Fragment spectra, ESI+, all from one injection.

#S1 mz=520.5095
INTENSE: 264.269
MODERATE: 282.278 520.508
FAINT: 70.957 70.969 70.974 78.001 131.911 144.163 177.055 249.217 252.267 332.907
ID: Head-group and chain ions give ceramide: Cer 18:1;O2/16:0, C34H67NO3, [M+H-H2O]+. Double-bond positions are not determined. Retention 1155 s.
Peak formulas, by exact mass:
- 520.508 precursor
- 264.269 C18H34N+

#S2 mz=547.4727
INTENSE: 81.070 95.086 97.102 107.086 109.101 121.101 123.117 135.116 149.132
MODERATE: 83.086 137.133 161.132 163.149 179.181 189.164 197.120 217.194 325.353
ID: The ion is C35H63O4+. Estimated probability 0.94. Retention 1168 s.
Peak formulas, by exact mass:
- 189.164 C14H21+
- 179.181 C13H23+
- 163.149 C12H19+
- 161.132 C12H17+
- 149.132 C11H17+
- 137.133 C10H17+
- 123.117 C9H15+
- 121.101 C9H13+
- 109.101 C8H13+
- 107.086 C8H11+
- 97.102 C7H13+
- 95.086 C7H11+
- 83.086 C6H11+
- 81.070 C6H9+

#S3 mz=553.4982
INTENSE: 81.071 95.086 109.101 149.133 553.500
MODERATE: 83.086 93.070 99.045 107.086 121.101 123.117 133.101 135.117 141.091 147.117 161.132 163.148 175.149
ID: Tentative composition C38H65O2+. Estimated probability 0.63. Retention 1207 s.
Peak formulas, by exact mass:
- 553.500 precursor
- 175.149 C13H19+
- 163.148 C12H19+
- 161.132 C12H17+
- 149.133 C11H17+
- 147.117 C11H15+
- 141.091 C8H13O2+
- 135.117 C10H15+
- 133.101 C10H13+
- 123.117 C9H15+
- 121.101 C9H13+
- 109.101 C8H13+
- 107.086 C8H11+
- 99.045 C5H7O2+
- 95.086 C7H11+
- 93.070 C7H9+
- 83.086 C6H11+
- 81.071 C6H9+

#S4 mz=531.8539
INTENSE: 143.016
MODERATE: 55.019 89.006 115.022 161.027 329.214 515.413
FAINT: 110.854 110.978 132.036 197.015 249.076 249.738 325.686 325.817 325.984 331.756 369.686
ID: Unknown. Retention 1215 s.

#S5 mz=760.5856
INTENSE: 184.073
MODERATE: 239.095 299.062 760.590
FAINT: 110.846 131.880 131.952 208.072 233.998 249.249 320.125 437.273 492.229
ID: Level 3: PC 34:1 | C42H82NO8P | [M+H]+. Retention 1244 s.
Peak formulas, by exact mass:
- 760.590 precursor
- 184.073 C5H15NO4P+

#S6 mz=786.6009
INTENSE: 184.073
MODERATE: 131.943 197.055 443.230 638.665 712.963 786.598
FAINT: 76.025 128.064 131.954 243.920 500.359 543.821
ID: [M+H]+ of PC 36:2, C44H84NO8P (rule-based lipid annotation). Sum composition; the individual chains are not resolved. Retention 1256 s.
Peak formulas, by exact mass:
- 786.598 precursor
- 184.073 C5H15NO4P+

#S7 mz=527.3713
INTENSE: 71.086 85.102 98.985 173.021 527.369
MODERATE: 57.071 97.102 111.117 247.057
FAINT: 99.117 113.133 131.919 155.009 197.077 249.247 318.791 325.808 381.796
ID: Ion C26H56O8P+, likely [M+H]+ of C26H55O8P; structure open. Estimated probability 0.97. Retention 1259 s.
Peak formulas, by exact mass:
- 527.369 precursor
- 173.021 C3H10O6P+
- 113.133 C8H17+
- 111.117 C8H15+
- 99.117 C7H15+
- 98.985 H4O4P+
- 97.102 C7H13+
- 85.102 C6H13+
- 71.086 C5H11+
- 57.071 C4H9+

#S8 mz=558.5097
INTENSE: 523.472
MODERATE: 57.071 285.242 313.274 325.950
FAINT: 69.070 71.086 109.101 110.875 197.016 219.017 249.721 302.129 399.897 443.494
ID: DG 14:0_16:0, C33H64O5, [M+NH4]+; diacylglycerol by its class-specific fragments. The spectrum gives chain length, not branching or attachment site. Retention 1267 s.
Peak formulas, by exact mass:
- 109.101 C8H13+
- 71.086 C5H11+
- 69.070 C5H9+
- 57.071 C4H9+

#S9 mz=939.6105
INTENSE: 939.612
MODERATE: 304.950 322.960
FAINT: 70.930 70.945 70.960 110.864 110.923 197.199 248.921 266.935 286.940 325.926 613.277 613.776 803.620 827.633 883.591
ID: Unknown. Retention 1300 s.

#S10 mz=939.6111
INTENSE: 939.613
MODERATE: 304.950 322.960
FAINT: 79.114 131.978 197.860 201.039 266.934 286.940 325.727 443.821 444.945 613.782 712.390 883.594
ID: Not annotated. Retention 1334 s.

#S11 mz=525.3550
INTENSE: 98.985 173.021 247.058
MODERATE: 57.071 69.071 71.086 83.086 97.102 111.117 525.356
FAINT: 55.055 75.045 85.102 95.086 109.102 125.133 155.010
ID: The ion is C26H54O8P+. Estimated probability 0.97. Retention 1345 s.
Peak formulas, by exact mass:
- 525.356 precursor
- 173.021 C3H10O6P+
- 155.010 C3H8O5P+
- 125.133 C9H17+
- 111.117 C8H15+
- 109.102 C8H13+
- 98.985 H4O4P+
- 97.102 C7H13+
- 95.086 C7H11+
- 85.102 C6H13+
- 83.086 C6H11+
- 71.086 C5H11+
- 69.071 C5H9+
- 57.071 C4H9+
- 55.055 C4H7+

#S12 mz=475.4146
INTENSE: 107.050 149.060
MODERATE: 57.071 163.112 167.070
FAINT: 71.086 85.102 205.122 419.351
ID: The ion is C31H55O3+. Class: Fatty Acyls. Estimated probability 1.00. Retention 1355 s.
Peak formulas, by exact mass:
- 205.122 C13H17O2+
- 167.070 C9H11O3+
- 163.112 C11H15O+
- 149.060 C9H9O2+
- 107.050 C7H7O+
- 85.102 C6H13+
- 71.086 C5H11+
- 57.071 C4H9+

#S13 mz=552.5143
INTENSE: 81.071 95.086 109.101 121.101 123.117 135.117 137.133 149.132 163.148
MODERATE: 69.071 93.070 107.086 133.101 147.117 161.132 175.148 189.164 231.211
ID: The ion is C38H66NO+. Class: Prenol lipids. Estimated probability 0.92. Retention 1367 s.
Peak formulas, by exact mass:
- 189.164 C14H21+
- 175.148 C13H19+
- 163.148 C12H19+
- 161.132 C12H17+
- 149.132 C11H17+
- 147.117 C11H15+
- 137.133 C10H17+
- 135.117 C10H15+
- 133.101 C10H13+
- 123.117 C9H15+
- 121.101 C9H13+
- 109.101 C8H13+
- 107.086 C8H11+
- 95.086 C7H11+
- 93.070 C7H9+
- 81.071 C6H9+
- 69.071 C5H9+

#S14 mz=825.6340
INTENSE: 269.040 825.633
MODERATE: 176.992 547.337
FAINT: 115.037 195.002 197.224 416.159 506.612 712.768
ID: Unassigned. Retention 1381 s.

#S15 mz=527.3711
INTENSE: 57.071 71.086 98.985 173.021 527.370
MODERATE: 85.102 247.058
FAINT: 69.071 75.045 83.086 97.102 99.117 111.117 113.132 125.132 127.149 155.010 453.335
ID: Ion C26H56O8P+, likely [M+H]+ of C26H55O8P; structure open. Estimated probability 0.98. Retention 1404 s.
Peak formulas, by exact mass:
- 527.370 precursor
- 453.335 C23H50O6P+ loss of C3H6O2
- 247.058 C6H16O8P+
- 173.021 C3H10O6P+
- 155.010 C3H8O5P+
- 127.149 C9H19+
- 111.117 C8H15+
- 99.117 C7H15+
- 98.985 H4O4P+
- 97.102 C7H13+
- 85.102 C6H13+
- 83.086 C6H11+
- 75.045 C3H7O2+
- 71.086 C5H11+
- 57.071 C4H9+

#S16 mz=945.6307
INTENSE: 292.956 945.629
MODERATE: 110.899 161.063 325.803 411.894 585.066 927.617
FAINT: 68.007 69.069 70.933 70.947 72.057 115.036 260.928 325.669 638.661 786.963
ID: No annotation. Retention 1415 s.

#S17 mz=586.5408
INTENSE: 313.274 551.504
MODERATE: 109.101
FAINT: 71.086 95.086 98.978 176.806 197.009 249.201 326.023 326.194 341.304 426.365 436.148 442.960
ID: Lipid: DG 16:0_16:0 (C35H68O5, [M+NH4]+). Retention 1444 s.
Peak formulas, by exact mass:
- 551.504 C35H67O4+ loss of H2O + NH3
- 109.101 C8H13+
- 95.086 C7H11+
- 71.086 C5H11+

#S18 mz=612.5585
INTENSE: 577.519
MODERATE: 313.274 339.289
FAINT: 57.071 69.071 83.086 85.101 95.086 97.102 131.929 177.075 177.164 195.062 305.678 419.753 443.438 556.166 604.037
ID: Level 3: DG 16:0_18:1 | C37H70O5 | [M+NH4]+. Retention 1445 s.
Peak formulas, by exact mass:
- 313.274 C19H37O3+
- 97.102 C7H13+
- 95.086 C7H11+
- 85.101 C6H13+
- 83.086 C6H11+
- 69.071 C5H9+
- 57.071 C4H9+

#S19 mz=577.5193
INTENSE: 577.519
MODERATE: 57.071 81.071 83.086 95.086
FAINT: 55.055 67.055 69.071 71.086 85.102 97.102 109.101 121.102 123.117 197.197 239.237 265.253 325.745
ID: The ion is C37H69O4+. Class: Glycerolipids. Estimated probability 1.00. Retention 1450 s.
Peak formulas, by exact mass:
- 577.519 precursor
- 265.253 C18H33O+
- 239.237 C16H31O+
- 123.117 C9H15+
- 121.102 C9H13+
- 109.101 C8H13+
- 97.102 C7H13+
- 95.086 C7H11+
- 85.102 C6H13+
- 83.086 C6H11+
- 81.071 C6H9+
- 71.086 C5H11+
- 69.071 C5H9+
- 67.055 C5H7+
- 57.071 C4H9+
- 55.055 C4H7+

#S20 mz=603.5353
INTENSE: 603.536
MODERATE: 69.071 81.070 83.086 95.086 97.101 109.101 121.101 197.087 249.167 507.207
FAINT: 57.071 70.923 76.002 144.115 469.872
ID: The ion is C39H71O4+. Class: Glycerolipids. Estimated probability 0.94. Retention 1455 s.
Peak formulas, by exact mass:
- 603.536 precursor
- 121.101 C9H13+
- 109.101 C8H13+
- 97.101 C7H13+
- 95.086 C7H11+
- 83.086 C6H11+
- 81.070 C6H9+
- 69.071 C5H9+
- 57.071 C4H9+

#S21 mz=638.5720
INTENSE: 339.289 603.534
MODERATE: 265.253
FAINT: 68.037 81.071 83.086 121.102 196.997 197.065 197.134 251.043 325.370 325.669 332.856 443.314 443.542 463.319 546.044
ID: diacylglycerol; DG 18:1_18:1; C39H72O5; [M+NH4]+. Chain lengths come from the fragments; sn-positions and double-bond positions are open. Retention 1455 s.
Peak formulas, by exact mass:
- 197.134 C15H17+
- 121.102 C9H13+
- 83.086 C6H11+
- 81.071 C6H9+

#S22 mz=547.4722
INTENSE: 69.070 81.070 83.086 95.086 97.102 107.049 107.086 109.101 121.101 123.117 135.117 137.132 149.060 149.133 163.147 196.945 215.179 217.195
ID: The ion is C35H63O4+. Estimated probability 0.92. Retention 1470 s.
Peak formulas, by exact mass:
- 217.195 C16H25+
- 215.179 C16H23+
- 149.133 C11H17+
- 149.060 C9H9O2+
- 137.132 C10H17+
- 135.117 C10H15+
- 123.117 C9H15+
- 121.101 C9H13+
- 109.101 C8H13+
- 107.086 C8H11+
- 107.049 C7H7O+
- 97.102 C7H13+
- 95.086 C7H11+
- 83.086 C6H11+
- 81.070 C6H9+
- 69.070 C5H9+

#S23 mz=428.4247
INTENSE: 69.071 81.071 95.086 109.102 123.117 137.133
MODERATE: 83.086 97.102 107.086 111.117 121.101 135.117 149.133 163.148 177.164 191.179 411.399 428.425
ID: The ion is C30H54N+. Estimated probability 0.99. Retention 1482 s.
Peak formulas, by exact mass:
- 428.425 precursor
- 411.399 C30H51+ loss of NH3
- 191.179 C14H23+
- 177.164 C13H21+
- 163.148 C12H19+
- 149.133 C11H17+
- 137.133 C10H17+
- 135.117 C10H15+
- 123.117 C9H15+
- 121.101 C9H13+
- 111.117 C8H15+
- 109.102 C8H13+
- 107.086 C8H11+
- 97.102 C7H13+
- 95.086 C7H11+
- 83.086 C6H11+
- 81.071 C6H9+
- 69.071 C5H9+

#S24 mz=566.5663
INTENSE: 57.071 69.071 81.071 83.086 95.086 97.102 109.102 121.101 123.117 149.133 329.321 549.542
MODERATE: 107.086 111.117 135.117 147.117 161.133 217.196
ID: Precursor ion composition C40H72N+; no structure assigned. Retention 1531 s.
Peak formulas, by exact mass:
- 549.542 C40H69+ loss of NH3
- 329.321 C24H41+
- 217.196 C16H25+
- 161.133 C12H17+
- 149.133 C11H17+
- 147.117 C11H15+
- 135.117 C10H15+
- 123.117 C9H15+
- 121.101 C9H13+
- 111.117 C8H15+
- 109.102 C8H13+
- 107.086 C8H11+
- 97.102 C7H13+
- 95.086 C7H11+
- 83.086 C6H11+
- 81.071 C6H9+
- 69.071 C5H9+
- 57.071 C4H9+

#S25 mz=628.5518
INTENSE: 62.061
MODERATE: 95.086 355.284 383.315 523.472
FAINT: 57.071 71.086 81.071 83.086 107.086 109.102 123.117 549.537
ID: The ion is C37H74NO6+. Class: Glycerolipids. Estimated probability 0.99. Retention 1534 s.
Peak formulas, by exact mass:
- 123.117 C9H15+
- 109.102 C8H13+
- 95.086 C7H11+
- 83.086 C6H11+
- 81.071 C6H9+
- 57.071 C4H9+

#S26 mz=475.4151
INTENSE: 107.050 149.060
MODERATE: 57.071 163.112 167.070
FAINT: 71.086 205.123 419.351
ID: The ion is C31H55O3+. Class: Fatty Acyls. Estimated probability 1.00. Retention 1569 s.
Peak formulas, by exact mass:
- 167.070 C9H11O3+
- 163.112 C11H15O+
- 149.060 C9H9O2+
- 107.050 C7H7O+
- 71.086 C5H11+
- 57.071 C4H9+

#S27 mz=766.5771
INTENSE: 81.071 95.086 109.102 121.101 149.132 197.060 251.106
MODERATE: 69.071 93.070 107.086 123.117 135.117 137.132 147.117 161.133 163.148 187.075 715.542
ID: Ion C51H76NO4+, likely [M+NH4]+ of C51H72O4; structure open. Class: Prenol lipids. Estimated probability 0.92. Retention 1574 s.
Peak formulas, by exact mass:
- 197.060 C13H9O2+
- 163.148 C12H19+
- 161.133 C12H17+
- 149.132 C11H17+
- 147.117 C11H15+
- 137.132 C10H17+
- 135.117 C10H15+
- 123.117 C9H15+
- 121.101 C9H13+
- 109.102 C8H13+
- 107.086 C8H11+
- 95.086 C7H11+
- 93.070 C7H9+
- 81.071 C6H9+
- 69.071 C5H9+

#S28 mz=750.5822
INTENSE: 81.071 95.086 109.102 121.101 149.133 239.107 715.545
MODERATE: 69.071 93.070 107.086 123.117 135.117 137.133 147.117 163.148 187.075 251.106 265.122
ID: Ion C51H76NO3+, likely [M+NH4]+ of C51H72O3; structure open. Class: Prenol lipids. Estimated probability 0.93. Retention 1580 s.
Peak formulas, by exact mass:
- 187.075 C12H11O2+
- 163.148 C12H19+
- 149.133 C11H17+
- 147.117 C11H15+
- 137.133 C10H17+
- 135.117 C10H15+
- 123.117 C9H15+
- 121.101 C9H13+
- 109.102 C8H13+
- 107.086 C8H11+
- 95.086 C7H11+
- 93.070 C7H9+
- 81.071 C6H9+
- 69.071 C5H9+

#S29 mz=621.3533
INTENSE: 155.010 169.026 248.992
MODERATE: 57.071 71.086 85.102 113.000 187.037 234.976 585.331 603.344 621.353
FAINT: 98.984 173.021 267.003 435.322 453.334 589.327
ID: Ion C27H59O11P2+, likely [M+H]+ of C27H58O11P2; structure open. Estimated probability 0.95. Retention 1585 s.
Peak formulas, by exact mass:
- 621.353 precursor
- 603.344 C27H57O10P2+ loss of H2O
- 589.327 C26H55O10P2+ loss of CH4O
- 267.003 C4H13O9P2+
- 248.992 C4H11O8P2+
- 187.037 C4H12O6P+
- 173.021 C3H10O6P+
- 169.026 C4H10O5P+
- 155.010 C3H8O5P+
- 113.000 CH6O4P+
- 98.984 H4O4P+
- 85.102 C6H13+
- 71.086 C5H11+
- 57.071 C4H9+

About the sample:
Species: Natronolimnobius baerhuensis
MS platform: Q Exactive
Material: archaeal cells, intact polar lipids
Strain: JCM 12253
Project: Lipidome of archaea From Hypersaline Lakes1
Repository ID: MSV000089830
